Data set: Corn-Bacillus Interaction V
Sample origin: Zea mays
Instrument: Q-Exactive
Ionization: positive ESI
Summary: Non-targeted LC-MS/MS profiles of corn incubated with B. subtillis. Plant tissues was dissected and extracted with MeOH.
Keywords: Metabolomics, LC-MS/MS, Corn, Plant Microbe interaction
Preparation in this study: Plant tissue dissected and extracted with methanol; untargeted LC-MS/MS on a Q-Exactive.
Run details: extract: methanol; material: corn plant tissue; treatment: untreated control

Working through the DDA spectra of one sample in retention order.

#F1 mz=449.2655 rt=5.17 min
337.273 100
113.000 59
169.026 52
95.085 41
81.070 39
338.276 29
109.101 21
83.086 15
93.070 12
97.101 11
C22H42O7P+; most likely C22H41O7P as [M+H]+. No structure assigned. Class: Glycerophospholipids. Estimated probability 0.98.
Assigned peaks: 337.273 C21H37O3+ | 169.026 C4H10O5P+ | 113.000 CH6O4P+ | 109.101 C8H13+ | 97.101 C7H13+ | 95.085 C7H11+ | 93.070 C7H9+ | 83.086 C6H11+ | 81.070 C6H9+
Chance of each structure for C22H41O7P [M+H]+: 0.44 CCCCCC=CCC=CCCCCCCCC(=O)OCC(O)COP(=O)(O)OC | 0.05 CCCCCC=CCC=CCCCCCCCC(=O)OC(CO)COP(=O)(O)OC (in silico) | 0.51 other

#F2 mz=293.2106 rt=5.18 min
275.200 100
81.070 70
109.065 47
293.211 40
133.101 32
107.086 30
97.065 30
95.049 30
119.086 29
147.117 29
The ion is C18H29O3+. Estimated probability 0.99.
Assigned peaks: 293.211 C18H29O3+ (precursor) | 275.200 C18H27O2+ loss of H2O | 147.117 C11H15+ | 133.101 C10H13+ | 119.086 C9H11+ | 109.065 C7H9O+ | 107.086 C8H11+ | 97.065 C6H9O+ | 95.049 C6H7O+ | 81.070 C6H9+

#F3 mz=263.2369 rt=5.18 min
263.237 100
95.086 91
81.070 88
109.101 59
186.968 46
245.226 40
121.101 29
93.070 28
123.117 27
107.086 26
The ion is C18H31O+. Estimated probability 1.00.
Assigned peaks: 263.237 C18H31O+ (precursor) | 245.226 C18H29+ loss of H2O | 123.117 C9H15+ | 121.101 C9H13+ | 109.101 C8H13+ | 107.086 C8H11+ | 95.086 C7H11+ | 93.070 C7H9+ | 81.070 C6H9+

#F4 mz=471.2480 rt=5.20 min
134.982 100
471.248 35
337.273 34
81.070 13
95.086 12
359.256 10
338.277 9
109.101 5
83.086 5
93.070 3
C22H41NaO7P+; most likely C22H41O7P as [M+Na]+. No structure assigned. Estimated probability 0.94.
Assigned peaks: 471.248 C22H41NaO7P+ (precursor) | 359.256 C21H36NaO3+ | 337.273 C21H37O3+ | 134.982 CH5NaO4P+ | 109.101 C8H13+ | 95.086 C7H11+ | 83.086 C6H11+ | 81.070 C6H9+
Chance of each structure for C22H41O7P [M+Na]+: 0.43 CCCCCC=CCC=CCCCCCCCC(=O)OCC(O)COP(=O)(O)OC | 0.06 CCCCCC=CCC=CCCCCCCCC(=O)OC(CO)COP(=O)(O)OC (in silico) | 0.51 other

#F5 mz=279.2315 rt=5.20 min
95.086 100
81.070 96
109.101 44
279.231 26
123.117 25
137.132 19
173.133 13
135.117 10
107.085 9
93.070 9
[M+H]+ of FA 18:3, C18H30O2; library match, given at the level the spectrum supports.
Assigned peaks: 279.231 C18H31O2+ (precursor) | 137.132 C10H17+ | 135.117 C10H15+ | 123.117 C9H15+ | 109.101 C8H13+ | 107.085 C8H11+ | 95.086 C7H11+ | 93.070 C7H9+ | 81.070 C6H9+

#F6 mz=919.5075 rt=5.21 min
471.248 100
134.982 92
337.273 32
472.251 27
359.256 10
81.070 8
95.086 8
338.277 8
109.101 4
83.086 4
The ion is C44H82NaO14P2+. Estimated probability 0.91.
Assigned peaks: 471.248 C22H41NaO7P+ | 359.256 C21H36NaO3+ | 337.273 C21H37O3+ | 134.982 CH5NaO4P+ | 95.086 C7H11+ | 81.070 C6H9+

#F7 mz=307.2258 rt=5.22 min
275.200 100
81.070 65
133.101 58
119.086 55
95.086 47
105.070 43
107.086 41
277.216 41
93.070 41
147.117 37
The ion is C19H31O3+. Estimated probability 1.00.
Assigned peaks: 277.216 C18H29O2+ loss of CH2O | 275.200 C18H27O2+ loss of CH4O | 147.117 C11H15+ | 133.101 C10H13+ | 119.086 C9H11+ | 107.086 C8H11+ | 105.070 C8H9+ | 95.086 C7H11+ | 93.070 C7H9+ | 81.070 C6H9+

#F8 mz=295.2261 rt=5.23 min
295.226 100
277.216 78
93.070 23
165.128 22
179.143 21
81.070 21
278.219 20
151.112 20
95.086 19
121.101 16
The ion is C18H31O3+. Estimated probability 1.00.
Assigned peaks: 295.226 C18H31O3+ (precursor) | 277.216 C18H29O2+ loss of H2O | 179.143 C12H19O+ | 165.128 C11H17O+ | 151.112 C10H15O+ | 121.101 C9H13+ | 95.086 C7H11+ | 93.070 C7H9+ | 81.070 C6H9+

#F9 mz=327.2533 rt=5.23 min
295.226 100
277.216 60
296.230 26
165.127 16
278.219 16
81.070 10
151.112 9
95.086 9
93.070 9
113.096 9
C19H35O4+; most likely C19H34O4 as [M+H]+. No structure assigned. Class: Fatty Acyls. Estimated probability 0.98.
Assigned peaks: 295.226 C18H31O3+ loss of CH4O | 277.216 C18H29O2+ loss of CH6O2 | 165.127 C11H17O+ | 151.112 C10H15O+ | 113.096 C7H13O+ | 95.086 C7H11+ | 93.070 C7H9+ | 81.070 C6H9+
Chance of each structure for C19H34O4 [M+H]+: 0.22 methyl 9,12-dioxooctadecanoate, CCCCCCC(=O)CCC(=O)CCCCCCCC(=O)OC | 0.03 methyl 8,11-dioxooctadecanoate, CCCCCCCC(=O)CCC(=O)CCCCCCC(=O)OC | 0.75 other

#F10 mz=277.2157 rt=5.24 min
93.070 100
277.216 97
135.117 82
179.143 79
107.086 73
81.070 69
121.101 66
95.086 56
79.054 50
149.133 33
The ion is C18H29O2+. Estimated probability 1.00.
Assigned peaks: 277.216 C18H29O2+ (precursor) | 179.143 C12H19O+ loss of C6H10O | 149.133 C11H17+ | 135.117 C10H15+ | 121.101 C9H13+ | 107.086 C8H11+ | 95.086 C7H11+ | 93.070 C7H9+ | 81.070 C6H9+ | 79.054 C6H7+

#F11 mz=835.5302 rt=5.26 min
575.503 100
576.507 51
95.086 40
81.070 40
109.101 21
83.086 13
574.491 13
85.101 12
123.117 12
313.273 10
C43H80O13P+; most likely C43H79O13P as [M+H]+. No structure assigned. Class: Glycerophospholipids. Estimated probability 0.97.
Assigned peaks: 575.503 C37H67O4+ | 313.273 C19H37O3+ | 123.117 C9H15+ | 109.101 C8H13+ | 95.086 C7H11+ | 85.101 C6H13+ | 83.086 C6H11+ | 81.070 C6H9+

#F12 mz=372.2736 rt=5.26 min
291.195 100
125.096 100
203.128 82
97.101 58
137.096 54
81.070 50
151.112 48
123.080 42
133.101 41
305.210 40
C20H38NO5+; most likely C20H34O5 as [M+NH4]+. No structure assigned. Estimated probability 0.97.
Assigned peaks: 305.210 C19H29O3+ loss of CH9NO2 | 291.195 C18H27O3+ loss of C2H11NO2 | 203.128 C10H19O4+ | 151.112 C10H15O+ | 137.096 C9H13O+ | 133.101 C10H13+ | 125.096 C8H13O+ | 123.080 C8H11O+ | 97.101 C7H13+ | 81.070 C6H9+

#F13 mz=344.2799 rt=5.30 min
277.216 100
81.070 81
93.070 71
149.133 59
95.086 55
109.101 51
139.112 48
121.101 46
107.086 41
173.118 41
The ion is C19H38NO4+. Class: Fatty Acyls. Estimated probability 1.00.
Assigned peaks: 277.216 C18H29O2+ loss of CH9NO2 | 173.118 C9H17O3+ | 149.133 C11H17+ | 139.112 C9H15O+ | 121.101 C9H13+ | 109.101 C8H13+ | 107.086 C8H11+ | 95.086 C7H11+ | 93.070 C7H9+ | 81.070 C6H9+

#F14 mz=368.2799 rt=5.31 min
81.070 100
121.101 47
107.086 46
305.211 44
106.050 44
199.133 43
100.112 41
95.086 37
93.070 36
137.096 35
The ion is C21H38NO4+. Estimated probability 0.99.
Assigned peaks: 305.211 C19H29O3+ loss of C2H9NO | 199.133 C11H19O3+ | 137.096 C9H13O+ | 121.101 C9H13+ | 107.086 C8H11+ | 95.086 C7H11+ | 93.070 C7H9+ | 81.070 C6H9+

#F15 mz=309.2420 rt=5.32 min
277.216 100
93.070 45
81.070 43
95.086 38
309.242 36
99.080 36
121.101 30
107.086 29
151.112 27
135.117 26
The ion is C19H33O3+. Estimated probability 1.00.
Assigned peaks: 309.242 C19H33O3+ (precursor) | 277.216 C18H29O2+ loss of CH4O | 151.112 C10H15O+ | 135.117 C10H15+ | 121.101 C9H13+ | 107.086 C8H11+ | 99.080 C6H11O+ | 95.086 C7H11+ | 93.070 C7H9+ | 81.070 C6H9+

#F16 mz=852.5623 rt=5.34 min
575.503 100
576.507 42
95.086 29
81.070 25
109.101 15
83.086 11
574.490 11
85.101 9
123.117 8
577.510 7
PI 34:2, C43H79O13P, [M+NH4]+; phosphatidylinositol by its class-specific fragments. Sum composition; the individual chains are not resolved.
Assigned peaks: 575.503 C37H67O4+ | 123.117 C9H15+ | 109.101 C8H13+ | 95.086 C7H11+ | 85.101 C6H13+ | 83.086 C6H11+ | 81.070 C6H9+

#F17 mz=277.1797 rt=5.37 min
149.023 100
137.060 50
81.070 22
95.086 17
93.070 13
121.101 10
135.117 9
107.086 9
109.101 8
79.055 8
The ion is C17H25O3+. Estimated probability 1.00.
Assigned peaks: 149.023 C8H5O3+ | 137.060 C8H9O2+ | 135.117 C10H15+ | 121.101 C9H13+ | 109.101 C8H13+ | 107.086 C8H11+ | 95.086 C7H11+ | 93.070 C7H9+ | 81.070 C6H9+ | 79.055 C6H7+

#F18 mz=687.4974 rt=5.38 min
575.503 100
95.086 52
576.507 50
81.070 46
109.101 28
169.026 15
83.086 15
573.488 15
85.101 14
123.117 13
C38H72O8P+; most likely C38H71O8P as [M+H]+. No structure assigned. Class: Glycerophospholipids. Estimated probability 0.97.
Assigned peaks: 575.503 C37H67O4+ | 573.488 C37H65O4+ | 169.026 C4H10O5P+ | 123.117 C9H15+ | 109.101 C8H13+ | 95.086 C7H11+ | 85.101 C6H13+ | 83.086 C6H11+ | 81.070 C6H9+
Chance of each structure for C38H71O8P [M+H]+: 0.30 CCCCCC=CCC=CCCCCCCCC(=O)OC(COC(=O)CCCCCCCCCCCCCCC)COP(=O)(O)OC | 0.05 CCCCCC=CCC=CCCCCCCCC(=O)OCC(COP(=O)(O)OC)OC(=O)CCCCCCCCCCCCCCC (in silico) | 0.65 other

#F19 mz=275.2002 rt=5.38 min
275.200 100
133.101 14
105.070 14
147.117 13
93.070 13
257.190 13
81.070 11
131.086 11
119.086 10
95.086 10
The ion is C18H27O2+. Class: Fatty Acyls. Estimated probability 1.00.
Assigned peaks: 275.200 C18H27O2+ (precursor) | 257.190 C18H25O+ loss of H2O | 147.117 C11H15+ | 133.101 C10H13+ | 131.086 C10H11+ | 119.086 C9H11+ | 105.070 C8H9+ | 95.086 C7H11+ | 93.070 C7H9+ | 81.070 C6H9+

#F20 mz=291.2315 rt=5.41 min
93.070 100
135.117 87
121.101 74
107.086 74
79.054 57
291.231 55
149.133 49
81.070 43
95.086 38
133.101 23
The ion is C19H31O2+. Estimated probability 1.00.
Assigned peaks: 291.231 C19H31O2+ (precursor) | 149.133 C11H17+ | 135.117 C10H15+ | 133.101 C10H13+ | 121.101 C9H13+ | 107.086 C8H11+ | 95.086 C7H11+ | 93.070 C7H9+ | 81.070 C6H9+ | 79.054 C6H7+

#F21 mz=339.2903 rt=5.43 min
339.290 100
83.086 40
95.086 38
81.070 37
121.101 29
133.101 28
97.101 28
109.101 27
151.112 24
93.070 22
The ion is C21H39O3+. Class: Glycerolipids. Estimated probability 1.00.
Assigned peaks: 339.290 C21H39O3+ (precursor) | 151.112 C10H15O+ | 133.101 C10H13+ | 121.101 C9H13+ | 109.101 C8H13+ | 97.101 C7H13+ | 95.086 C7H11+ | 93.070 C7H9+ | 83.086 C6H11+ | 81.070 C6H9+

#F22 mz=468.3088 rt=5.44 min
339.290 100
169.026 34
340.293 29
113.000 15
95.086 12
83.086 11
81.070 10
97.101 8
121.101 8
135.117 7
C22H47NO7P+; most likely C22H43O7P as [M+NH4]+. No structure assigned. Class: Glycerophospholipids. Estimated probability 0.98.
Assigned peaks: 339.290 C21H39O3+ | 169.026 C4H10O5P+ | 135.117 C10H15+ | 121.101 C9H13+ | 113.000 CH6O4P+ | 97.101 C7H13+ | 95.086 C7H11+ | 83.086 C6H11+ | 81.070 C6H9+
Chance of each structure for C22H43O7P [M+NH4]+: 0.49 CCCCCCCCC=CCCCCCCCC(=O)OCC(O)COP(=O)(O)OC | 0.07 CCCCCCCCC=CCCCCCCCC(=O)OC(CO)COP(=O)(O)OC | 0.44 other

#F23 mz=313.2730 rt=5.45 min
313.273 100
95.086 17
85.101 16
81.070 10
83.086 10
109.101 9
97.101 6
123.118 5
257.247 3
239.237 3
The ion is C19H37O3+. May be an in-source fragment. Estimated probability 1.00.
Assigned peaks: 313.273 C19H37O3+ (precursor) | 257.247 C16H33O2+ loss of C3H4O | 239.237 C16H31O+ loss of C3H6O2 | 109.101 C8H13+ | 97.101 C7H13+ | 95.086 C7H11+ | 85.101 C6H13+ | 83.086 C6H11+ | 81.070 C6H9+

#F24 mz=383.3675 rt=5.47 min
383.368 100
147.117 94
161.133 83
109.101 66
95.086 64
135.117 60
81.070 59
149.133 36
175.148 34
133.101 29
The ion is C28H47+. Estimated probability 1.00.
Assigned peaks: 383.368 C28H47+ (precursor) | 175.148 C13H19+ | 161.133 C12H17+ | 149.133 C11H17+ | 147.117 C11H15+ | 135.117 C10H15+ | 133.101 C10H13+ | 109.101 C8H13+ | 95.086 C7H11+ | 81.070 C6H9+
Chance of each structure: 0.26 Campesterol, CC(C)C(C)CCC(C)C1CCC2C3CC=C4CC(O)CCC4(C)C3CCC12C as [M+H-H2O]+ | 0.04 6alpha-hydroxycampestanol, CC(C)C(C)CCC(C)C1CCC2C3CC(O)C4CC(O)CCC4(C)C3CCC12C as [M+H-2H2O]+ | 0.70 other

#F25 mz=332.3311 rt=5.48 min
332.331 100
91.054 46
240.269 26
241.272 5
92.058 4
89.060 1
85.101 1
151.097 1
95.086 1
Benzyl-dimethyl-tetradecylammonium, CCCCCCCCCCCCCC[N+](C)(C)Cc1ccccc1 or a close isomer (C23H42N, [M]+). Class: Benzene and substituted derivatives. Estimated probability 0.94.
Assigned peaks: 332.331 C23H42N+ (precursor) | 240.269 C16H34N+ loss of C7H8 | 91.054 C7H7+
Chance of each structure for C23H42N [M]+: 0.94 Benzyl-dimethyl-tetradecylammonium, CCCCCCCCCCCCCC[N+](C)(C)Cc1ccccc1 | 0.06 other

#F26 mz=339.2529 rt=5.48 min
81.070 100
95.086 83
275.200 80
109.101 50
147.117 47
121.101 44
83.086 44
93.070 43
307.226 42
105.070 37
C20H35O4+; most likely C20H34O4 as [M+H]+. No structure assigned. Estimated probability 0.85.
Assigned peaks: 307.226 C19H31O3+ loss of CH4O | 275.200 C18H27O2+ loss of C2H8O2 | 147.117 C11H15+ | 121.101 C9H13+ | 109.101 C8H13+ | 105.070 C8H9+ | 95.086 C7H11+ | 93.070 C7H9+ | 83.086 C6H11+ | 81.070 C6H9+

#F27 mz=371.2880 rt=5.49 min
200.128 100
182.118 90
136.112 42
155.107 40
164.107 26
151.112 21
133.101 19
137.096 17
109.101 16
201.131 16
C20H39N2O4+; most likely C20H35NO4 as [M+NH4]+. No structure assigned. Class: Fatty Acyls. Estimated probability 0.96.
Assigned peaks: 200.128 C10H18NO3+ | 182.118 C10H16NO2+ | 164.107 C10H14NO+ | 155.107 C9H15O2+ | 151.112 C10H15O+ | 137.096 C9H13O+ | 136.112 C9H14N+ | 133.101 C10H13+ | 109.101 C8H13+

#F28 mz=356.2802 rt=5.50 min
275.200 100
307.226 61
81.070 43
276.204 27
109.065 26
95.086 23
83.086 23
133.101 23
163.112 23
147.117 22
C20H38NO4+; most likely C20H34O4 as [M+NH4]+. No structure assigned. Estimated probability 0.93.
Assigned peaks: 307.226 C19H31O3+ loss of CH7NO | 275.200 C18H27O2+ loss of C2H11NO2 | 163.112 C11H15O+ | 147.117 C11H15+ | 133.101 C10H13+ | 109.065 C7H9O+ | 95.086 C7H11+ | 83.086 C6H11+ | 81.070 C6H9+

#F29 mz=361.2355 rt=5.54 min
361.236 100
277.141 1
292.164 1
The ion is C20H34NaO4+. Estimated probability 0.99.
Assigned peaks: 361.236 C20H34NaO4+ (precursor) | 277.141 C14H22NaO4+ loss of C6H12

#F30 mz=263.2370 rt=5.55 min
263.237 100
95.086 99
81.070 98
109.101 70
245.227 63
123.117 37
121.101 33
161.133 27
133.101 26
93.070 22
The ion is C18H31O+. Class: Fatty Acyls. May be an in-source fragment. Estimated probability 1.00.
Assigned peaks: 263.237 C18H31O+ (precursor) | 245.227 C18H29+ loss of H2O | 161.133 C12H17+ | 133.101 C10H13+ | 123.117 C9H15+ | 121.101 C9H13+ | 109.101 C8H13+ | 95.086 C7H11+ | 93.070 C7H9+ | 81.070 C6H9+
